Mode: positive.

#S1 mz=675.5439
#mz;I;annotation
57.070;2;
59.050;7;C3H7O+
60.081;4;C3H10N+
63.905;1;
73.029;3;
86.097;13;C5H12N+
87.044;3;
89.060;10;
97.933;2;
125.000;5;C2H6O4P+
133.086;4;
184.074;100;C5H15NO4P+
185.077;3;
188.228;3;
299.969;2;
412.713;2;
446.961;2;
Annotation: SM 32:1;O2, C37H75N2O6P, [M+H]+; sphingomyelin by its class-specific fragments. Observed at 375 s.

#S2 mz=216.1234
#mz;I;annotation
71.050;6;C4H7O+
79.055;8;C6H7+
93.070;6;C7H9+
111.044;10;C6H7O2+
113.060;10;C6H9O2+
121.065;22;C8H9O+ (loss of C2H9NO3)
123.044;16;C7H7O2+ (loss of C3H11NO2)
135.081;8;C9H11O+ (loss of CH7NO3)
139.076;9;C8H11O2+ (loss of C2H7NO2)
149.060;15;C9H9O2+ (loss of CH9NO2)
153.091;11;C9H13O2+ (loss of CH5NO2)
155.071;17;
163.076;40;C10H11O2+ (loss of 2 H2O + NH3)
173.081;13;
181.086;100;C10H13O3+ (loss of H2O + NH3)
182.090;9;
199.097;32;C10H15O4+ (loss of NH3)
216.123;5;C10H18NO4+ precursor
Annotation: Level 3: related to the [M+NH4]+ ion of 2-((1S)-1-Hydroxypentyl)-4-methoxy-2,3-dihydropyran-6-one, CCCCC(O)C1CC(OC)=CC(=O)O1, with -CH4 (-16.0313 Da). 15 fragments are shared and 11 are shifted. That gives C10H14O4 ([M+NH4]+). The link is tentative. Observed at 145 s.

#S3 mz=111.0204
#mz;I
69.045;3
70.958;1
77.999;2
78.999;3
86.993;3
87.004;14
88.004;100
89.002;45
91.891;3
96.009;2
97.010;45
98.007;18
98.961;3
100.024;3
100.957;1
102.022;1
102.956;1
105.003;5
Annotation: No annotation. Observed at 268 s.

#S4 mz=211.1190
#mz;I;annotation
56.050;8;C3H6N+
59.061;14;C2H7N2+
60.045;9;C2H6NO+
83.061;11;C4H7N2+
97.076;13;C5H9N2+
110.072;16;C5H8N3+
111.092;12;C6H11N2+
112.051;11;C4H6N3O+ (loss of C5H9NO)
112.087;8;C5H10N3+ (loss of C4H5NO2)
122.071;12;C6H8N3+ (loss of C3H7NO2)
123.080;8;
124.087;27;C6H10N3+ (loss of C3H5NO2)
126.066;10;C5H8N3O+ (loss of C4H7NO)
150.066;25;C7H8N3O+ (loss of C2H7NO)
153.091;13;
165.114;30;C8H13N4+ (loss of CH2O2)
168.077;100;C7H10N3O2+ (loss of C2H5N)
169.080;12;
Annotation: Tentative composition C9H15N4O2+. Confidence 0.69. Observed at 455 s.

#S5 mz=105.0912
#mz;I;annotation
53.003;4;
53.039;6;C4H5+ (loss of CH8O2)
58.066;22;
69.070;100;C5H9+ (loss of 2 H2O)
70.066;6;
70.074;4;
78.997;5;
79.055;5;
87.081;12;C5H11O+ (loss of H2O)
92.122;4;
95.049;34;
97.008;11;
Annotation: Ion formula C5H13O2+; adduct and structure open. May be an in-source fragment. Confidence 0.94. Observed at 160 s.

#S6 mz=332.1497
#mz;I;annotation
58.066;40;
59.069;1;
91.054;100;C7H7+
92.058;6;
105.034;3;
149.060;35;C9H9O2+
150.063;3;
240.269;47;
241.272;7;
Annotation: Ion formula C18H22NO5+; adduct and structure open. Confidence 0.93. Observed at 319 s.

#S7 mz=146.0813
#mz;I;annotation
59.050;13;C3H7O+ (loss of C3H5NO2)
72.081;57;C4H10N+ (loss of C2H2O3)
84.045;33;C4H6NO+ (loss of C2H6O2)
84.081;100;C5H10N+ (loss of CH2O3)
86.060;12;C4H8NO+ (loss of C2H4O2)
100.076;8;C5H10NO+ (loss of CH2O2)
100.112;28;
101.060;80;C5H9O2+ (loss of CH3NO)
105.954;6;
112.112;13;
114.055;19;C5H8NO2+ (loss of CH4O)
118.968;19;
123.965;24;
128.951;6;
129.055;39;C6H9O3+ (loss of NH3)
129.139;7;
130.050;31;C5H8NO3+ (loss of CH4)
130.087;39;
Annotation: C6H12NO3+; most likely C6H11NO3 as [M+H]+. No structure assigned. Confidence 0.97. Observed at 30 s.

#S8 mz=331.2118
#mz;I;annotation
55.055;3;
67.055;2;
83.086;4;C6H11+
97.101;15;C7H13+
105.034;6;C7H5O+
107.086;3;
111.081;2;
125.096;22;C8H13O+
135.081;2;
143.107;6;C8H15O2+
149.060;100;C9H9O2+
150.063;6;
153.091;2;
171.102;13;C9H15O3+
175.097;2;
189.112;24;C9H17O4+
190.116;3;
285.853;2;
Annotation: Tentative composition C17H31O6+. Confidence 0.70. Observed at 254 s.
Chance of each structure for C17H30O6 [M+H]+: 10% O=C(O)CCCCCCCOC(=O)CCCCCCCC(=O)O (in silico) | 90% something else

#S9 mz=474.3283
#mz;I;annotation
50.963;4;
59.050;11;C3H7O+
64.948;4;
73.029;5;C3H5O2+
75.997;5;
87.044;8;C4H7O2+
89.060;100;C4H9O2+
119.977;5;
133.086;52;C6H13O3+
147.102;7;C7H15O3+
159.066;9;C7H11O4+
177.113;13;C8H17O4+
216.123;8;C10H18NO4+
230.799;7;
234.187;5;
287.688;5;
293.054;6;
457.302;6;C21H45O10+ (loss of NH3)
Annotation: C21H48NO10+; most likely C21H44O10 as [M+NH4]+. No structure assigned. Confidence 0.95. Observed at 170 s.
Chance of each structure for C21H44O10 [M+NH4]+: 12% CCOCCOCCOCCOCCOCCOCCOCCOCCOCCOC | 88% something else

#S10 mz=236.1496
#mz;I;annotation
55.935;1;
69.070;14;C5H9+
72.081;2;
73.065;2;
79.054;3;
86.097;12;
97.065;7;C6H9O+
115.076;6;C6H11O2+
125.060;21;C7H9O2+
126.128;9;
143.071;66;C7H11O3+ (loss of C3H11NO2)
144.074;5;
161.081;16;C7H13O4+ (loss of C3H9NO)
162.085;1;
183.102;1;
201.112;100;C10H17O4+ (loss of H2O + NH3)
202.116;12;
213.923;3;
Annotation: C10H22NO5+; most likely C10H18O5 as [M+NH4]+. No structure assigned. Confidence 0.96. Observed at 153 s.
Chance of each structure for C10H18O5 [M+NH4]+: 18% 7-(3-hydroxypropoxy)-7-oxoheptanoic acid, O=C(O)CCCCCC(=O)OCCCO (in silico) | 82% something else

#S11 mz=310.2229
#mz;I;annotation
59.050;8;C3H7O+
60.081;6;
85.029;45;C4H5O2+
87.044;8;C4H7O2+
89.060;100;C4H9O2+
90.063;6;
90.977;4;
121.101;4;C9H13+
123.042;9;
131.086;3;
133.086;29;C6H13O3+
177.112;21;C8H17O4+
177.177;4;
195.099;7;
237.110;5;
248.111;4;
251.128;6;
287.135;6;
Annotation: Ion formula C14H32NO6+; adduct and structure open. Confidence 0.99. Observed at 189 s.

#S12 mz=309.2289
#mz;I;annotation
57.070;4;C4H9+
59.050;4;C3H7O+
85.029;34;C4H5O2+
89.060;11;
90.977;4;
93.070;6;C7H9+
97.065;4;C6H9O+
121.102;6;C9H13+
123.081;4;C8H11O+
131.086;4;C10H11+
133.086;4;
199.006;11;
209.128;10;C11H17N2O2+
212.001;5;
218.129;6;
257.877;7;
292.202;100;C16H26N3O2+ (loss of NH3)
293.205;18;
Annotation: Ion formula C16H29N4O2+; adduct and structure open. Confidence 0.90. Observed at 185 s.

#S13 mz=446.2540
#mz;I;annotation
69.034;4;
83.049;1;
85.029;2;
91.054;1;
107.086;6;C8H11+
111.044;2;
119.086;100;C9H11+
120.089;10;
129.055;3;
133.065;1;
135.081;29;C9H11O+
136.084;3;
147.065;2;
281.138;2;
415.212;2;
Annotation: C25H36NO6+; most likely C25H32O6 as [M+NH4]+. No structure assigned. Confidence 0.90. Observed at 279 s.
Chance of each structure for C25H32O6 [M+NH4]+: 13% Cc1ccc(C2OC(C(O)CO)C3OC(c4ccc(C)c(C)c4)OC(C)C3O2)cc1C | 9% Cc1ccc(C2OC3COC(c4ccc(C(C)C)cc4)OC3C(C(O)CO)O2)cc1C | 5% Cc1ccc(C2OCC3OC(c4ccc(C(C)C)cc4)OC(C(O)CO)C3O2)cc1C | 73% something else

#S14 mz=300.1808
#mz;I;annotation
55.018;36;C3H3O+
57.070;9;C4H9+
67.055;9;C5H7+
69.070;100;C5H9+
70.074;8;
79.054;10;C6H7+
83.086;33;C6H11+
84.045;27;C4H6NO+
93.070;16;C7H9+
97.065;20;C6H9O+
102.055;15;C4H8NO2+
107.086;19;C8H11+
130.050;70;C5H8NO3+
135.117;24;C10H15+
148.061;28;C5H10NO4+
153.128;42;C10H17O+
206.888;11;
224.899;7;
Annotation: Ion formula C15H26NO5+; adduct and structure open. Confidence 1.00. Observed at 230 s.

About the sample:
Organism or sample type: Mus musculus
MS platform: Q Exactive
Study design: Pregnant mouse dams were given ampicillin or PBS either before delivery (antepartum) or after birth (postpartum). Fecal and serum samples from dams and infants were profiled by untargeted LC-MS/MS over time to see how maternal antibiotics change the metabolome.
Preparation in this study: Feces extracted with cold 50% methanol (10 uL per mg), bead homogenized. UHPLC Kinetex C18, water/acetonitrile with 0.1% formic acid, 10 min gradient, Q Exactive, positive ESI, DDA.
Material: serum
Method: C18 positive mode DDA Q Exactive
Project: Maternal Infant Mouse Antibiotics
Accession: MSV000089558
